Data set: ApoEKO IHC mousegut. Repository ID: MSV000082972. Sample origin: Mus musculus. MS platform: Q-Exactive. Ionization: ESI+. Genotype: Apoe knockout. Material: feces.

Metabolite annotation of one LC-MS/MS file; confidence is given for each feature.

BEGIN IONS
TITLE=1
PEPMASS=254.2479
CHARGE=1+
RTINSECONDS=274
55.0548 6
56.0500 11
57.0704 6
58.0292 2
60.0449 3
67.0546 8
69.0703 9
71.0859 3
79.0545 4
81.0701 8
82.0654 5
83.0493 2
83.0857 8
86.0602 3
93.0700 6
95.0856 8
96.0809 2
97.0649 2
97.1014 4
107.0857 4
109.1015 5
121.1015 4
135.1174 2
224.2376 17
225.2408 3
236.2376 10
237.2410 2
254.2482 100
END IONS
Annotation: Ion formula C16H32NO+; adduct and structure open.
Fragment ions: 55.0548 C4H7+; 56.0500 C3H6N+; 57.0704 C4H9+; 58.0292 C2H4NO+; 60.0449 C2H6NO+; 67.0546 C5H7+; 69.0703 C5H9+; 71.0859 C5H11+; 79.0545 C6H7+; 81.0701 C6H9+; 82.0654 C5H8N+; 83.0493 C5H7O+; 83.0857 C6H11+; 86.0602 C4H8NO+; 93.0700 C7H9+; 95.0856 C7H11+; 96.0809 C6H10N+; 97.0649 C6H9O+; 97.1014 C7H13+; 107.0857 C8H11+; 109.1015 C8H13+; 121.1015 C9H13+; 135.1174 C10H15+; 224.2376 C15H30N+ (CH2O lost); 236.2376 C16H30N+ (H2O lost); 254.2482 C16H32NO+ precursor

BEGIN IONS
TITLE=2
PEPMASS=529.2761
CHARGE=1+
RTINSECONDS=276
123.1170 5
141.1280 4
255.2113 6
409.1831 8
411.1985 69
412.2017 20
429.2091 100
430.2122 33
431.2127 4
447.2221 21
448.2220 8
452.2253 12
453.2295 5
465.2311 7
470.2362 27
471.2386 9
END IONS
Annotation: Not annotated.

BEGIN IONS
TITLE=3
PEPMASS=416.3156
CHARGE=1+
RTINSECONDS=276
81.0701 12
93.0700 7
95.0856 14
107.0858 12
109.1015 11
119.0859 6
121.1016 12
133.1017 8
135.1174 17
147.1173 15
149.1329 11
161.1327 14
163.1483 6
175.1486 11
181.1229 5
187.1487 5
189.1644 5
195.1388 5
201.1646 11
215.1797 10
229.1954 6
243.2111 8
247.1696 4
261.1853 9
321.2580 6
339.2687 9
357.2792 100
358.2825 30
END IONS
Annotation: Ion formula C26H42NO3+; adduct and structure open. Class: Steroids and steroid derivatives.
Fragment ions: 81.0701 C6H9+; 93.0700 C7H9+; 95.0856 C7H11+; 107.0858 C8H11+; 109.1015 C8H13+; 119.0859 C9H11+; 121.1016 C9H13+; 133.1017 C10H13+; 135.1174 C10H15+; 147.1173 C11H15+; 149.1329 C11H17+; 161.1327 C12H17+; 163.1483 C12H19+; 175.1486 C13H19+; 181.1229 C11H17O2+; 187.1487 C14H19+; 189.1644 C14H21+; 195.1388 C12H19O2+; 201.1646 C15H21+; 215.1797 C16H23+; 229.1954 C17H25+; 243.2111 C18H27+; 247.1696 C16H23O2+; 261.1853 C17H25O2+; 321.2580 C24H33+ (C2H9NO3 lost); 339.2687 C24H35O+ (C2H7NO2 lost); 357.2792 C24H37O2+ (C2H5NO lost)

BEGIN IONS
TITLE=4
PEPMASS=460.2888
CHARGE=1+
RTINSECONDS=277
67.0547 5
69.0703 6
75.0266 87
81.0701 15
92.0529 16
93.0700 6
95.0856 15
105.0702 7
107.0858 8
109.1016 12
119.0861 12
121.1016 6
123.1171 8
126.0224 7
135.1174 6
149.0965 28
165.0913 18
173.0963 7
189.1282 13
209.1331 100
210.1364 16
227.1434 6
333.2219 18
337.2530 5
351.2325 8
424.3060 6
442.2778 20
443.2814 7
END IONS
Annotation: Formula only (level 4): ion C27H42NO3S+; adduct uncertain.
Fragment ions: 67.0547 C5H7+; 69.0703 C5H9+; 75.0266 C3H7S+; 81.0701 C6H9+; 92.0529 C3H10NS+; 93.0700 C7H9+; 95.0856 C7H11+; 105.0702 C8H9+; 107.0858 C8H11+; 109.1016 C8H13+; 119.0861 C9H11+; 121.1016 C9H13+; 123.1171 C9H15+; 126.0224 C2H8NO3S+; 135.1174 C10H15+; 149.0965 C10H13O+; 165.0913 C10H13O2+; 173.0963 C12H13O+; 189.1282 C13H17O+; 209.1331 C16H17+; 227.1434 C16H19O+; 333.2219 C24H29O+; 337.2530 C24H33O+; 351.2325 C24H31O2+; 442.2778 C27H40NO2S+ (H2O lost)

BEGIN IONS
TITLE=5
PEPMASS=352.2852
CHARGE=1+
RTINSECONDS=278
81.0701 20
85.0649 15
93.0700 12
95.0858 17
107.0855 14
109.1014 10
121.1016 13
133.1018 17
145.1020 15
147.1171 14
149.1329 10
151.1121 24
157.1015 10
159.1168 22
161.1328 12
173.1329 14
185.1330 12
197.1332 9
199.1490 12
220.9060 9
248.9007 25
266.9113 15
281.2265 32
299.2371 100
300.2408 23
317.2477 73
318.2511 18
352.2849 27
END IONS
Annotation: Likely formula C21H34O3 ([M+NH4]+, ion C21H38NO3+). Class: Steroids and steroid derivatives.
Fragment ions: 81.0701 C6H9+; 85.0649 C5H9O+; 93.0700 C7H9+; 95.0858 C7H11+; 107.0855 C8H11+; 109.1014 C8H13+; 121.1016 C9H13+; 133.1018 C10H13+; 145.1020 C11H13+; 147.1171 C11H15+; 149.1329 C11H17+; 151.1121 C10H15O+; 157.1015 C12H13+; 159.1168 C12H15+; 161.1328 C12H17+; 173.1329 C13H17+; 185.1330 C14H17+; 281.2265 C21H29+ (H9NO3 lost); 299.2371 C21H31O+ (2 H2O + NH3 lost); 317.2477 C21H33O2+ (H2O + NH3 lost); 352.2849 C21H38NO3+ precursor
Chance of each structure for C21H34O3 [M+NH4]+: 5alpha-pregnan-3alpha,11beta-diol-20-one, CC(=O)C1CCC2C3CCC4CC(O)CCC4(C)C3C(O)CC12C, p=0.14; CC(=O)C1CCC2C3CC(O)C4CC(O)CCC4(C)C3CCC12C, p=0.10; 3alpha,12alpha-Dihydroxy-5beta-pregnan-20-one, CC(=O)C1CCC2C3CCC4CC(O)CCC4(C)C3CC(O)C12C, p=0.04; CC(=O)C1(O)CCC2C3CCC4CC(O)CCC4(C)C3CCC21C, p=0.04; not listed, p=0.68

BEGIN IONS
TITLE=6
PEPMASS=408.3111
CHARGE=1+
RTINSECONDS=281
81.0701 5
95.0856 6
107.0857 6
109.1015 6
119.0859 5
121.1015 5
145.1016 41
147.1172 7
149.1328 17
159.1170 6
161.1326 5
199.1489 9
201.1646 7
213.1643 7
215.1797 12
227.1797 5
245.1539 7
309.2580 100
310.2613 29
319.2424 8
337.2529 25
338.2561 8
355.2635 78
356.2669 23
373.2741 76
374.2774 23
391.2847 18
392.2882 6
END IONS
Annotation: Tentative: 12-Ketolithocholic acid (C24H38O4, [M+NH4]+), CC(CCC(=O)O)C1CCC2C3CCC4CC(O)CCC4(C)C3CC(=O)C12C, or a close isomer. Class: Lipids and lipid-like molecules / Steroids and steroid derivatives.
Fragment ions: 81.0701 C6H9+; 95.0856 C7H11+; 107.0857 C8H11+; 109.1015 C8H13+; 119.0859 C9H11+; 121.1015 C9H13+; 145.1016 C11H13+; 147.1172 C11H15+; 149.1328 C11H17+; 159.1170 C12H15+; 161.1326 C12H17+; 199.1489 C15H19+; 201.1646 C15H21+; 213.1643 C16H21+; 215.1797 C16H23+; 309.2580 C23H33+ (CH9NO4 lost); 337.2529 C24H33O+ (H9NO3 lost); 355.2635 C24H35O2+ (2 H2O + NH3 lost); 373.2741 C24H37O3+ (H2O + NH3 lost); 391.2847 C24H39O4+ (NH3 lost)

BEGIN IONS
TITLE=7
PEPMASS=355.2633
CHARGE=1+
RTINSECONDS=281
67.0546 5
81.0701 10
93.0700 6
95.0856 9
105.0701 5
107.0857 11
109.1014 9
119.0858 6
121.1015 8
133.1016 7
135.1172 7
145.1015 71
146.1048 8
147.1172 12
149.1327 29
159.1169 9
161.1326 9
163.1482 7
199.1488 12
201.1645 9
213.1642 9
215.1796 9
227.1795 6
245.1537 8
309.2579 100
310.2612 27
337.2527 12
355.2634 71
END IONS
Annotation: Ion formula C24H35O2+; adduct and structure open. Class: Steroids and steroid derivatives. May be an in-source fragment.
Fragment ions: 67.0546 C5H7+; 81.0701 C6H9+; 93.0700 C7H9+; 95.0856 C7H11+; 105.0701 C8H9+; 107.0857 C8H11+; 109.1014 C8H13+; 119.0858 C9H11+; 121.1015 C9H13+; 133.1016 C10H13+; 135.1172 C10H15+; 145.1015 C11H13+; 147.1172 C11H15+; 149.1327 C11H17+; 159.1169 C12H15+; 161.1326 C12H17+; 163.1482 C12H19+; 199.1488 C15H19+; 201.1645 C15H21+; 213.1642 C16H21+; 215.1796 C16H23+; 227.1795 C17H23+; 245.1537 C16H21O2+; 309.2579 C23H33+ (CH2O2 lost); 337.2527 C24H33O+ (H2O lost); 355.2634 C24H35O2+ precursor

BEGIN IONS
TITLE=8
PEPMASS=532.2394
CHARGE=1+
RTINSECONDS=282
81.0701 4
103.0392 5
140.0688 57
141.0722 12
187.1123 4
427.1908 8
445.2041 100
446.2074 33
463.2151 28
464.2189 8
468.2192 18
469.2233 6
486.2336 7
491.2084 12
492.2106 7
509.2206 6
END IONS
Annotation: Not annotated.
